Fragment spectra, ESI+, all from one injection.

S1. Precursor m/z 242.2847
85.1006 | 10 "C6H13+"; 99.1168 | 3 "C7H15+"; 130.0691 | 3; 135.9764 | 2; 242.2851 | 100 "C16H36N+ (precursor)"
Call: The ion is C16H36N+. Class: Organonitrogen compounds. Elutes at 8.2 min.

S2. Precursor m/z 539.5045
81.0683 | 5; 83.0850 | 5 "C6H11+"; 93.0709 | 4 "C7H9+"; 109.1003 | 6 "C8H13+"; 121.1043 | 6; 135.1166 | 10 "C10H15+"; 149.1305 | 8; 163.1490 | 9 "C12H19+"; 200.9502 | 5; 247.2413 | 27 "C18H31+"; 265.2511 | 21 "C18H33O+"; 266.2582 | 6; 282.2802 | 7; 283.2626 | 14 "C18H35O2+"; 311.2937 | 100 "C20H39O2+"; 312.2997 | 19; 313.3002 | 5; 536.6184 | 6
Call: The ion is C34H67O4+. Elutes at 9.3 min.

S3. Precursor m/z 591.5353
149.1322 | 6 "C11H17+"; 247.2431 | 13 "C18H31+"; 248.2457 | 4; 265.2536 | 27 "C18H33O+"; 311.2944 | 100 "C20H39O2+"; 312.2980 | 22; 313.3017 | 4; 588.5071 | 17; 589.5116 | 8
Call: The ion is C38H71O4+. Class: Fatty Acyls. Elutes at 9.4 min.

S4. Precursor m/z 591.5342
135.1156 | 4 "C10H15+"; 247.2408 | 13 "C18H31+"; 265.2514 | 21 "C18H33O+"; 266.2543 | 5; 311.2939 | 100 "C20H39O2+"; 312.2972 | 24; 588.5012 | 9; 589.5099 | 6
Call: The ion is C38H71O4+. Elutes at 9.4 min.

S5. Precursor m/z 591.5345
97.1021 | 4 "C7H13+"; 135.1173 | 4 "C10H15+"; 149.1333 | 5 "C11H17+"; 247.2415 | 13 "C18H31+"; 265.2524 | 21 "C18H33O+"; 311.2944 | 100 "C20H39O2+"; 312.2967 | 23
Call: The ion is C38H71O4+. Class: Fatty Acyls. Elutes at 9.5 min.

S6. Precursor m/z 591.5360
247.2422 | 12 "C18H31+"; 265.2514 | 19 "C18H33O+"; 311.2951 | 100 "C20H39O2+"; 312.2983 | 22
Call: The ion is C38H71O4+. Class: Fatty Acyls. Elutes at 9.5 min.

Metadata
Mass spectrometer: impact
Method: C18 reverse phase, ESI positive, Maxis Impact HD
Run type: blank
Title: Malawi Legume Study
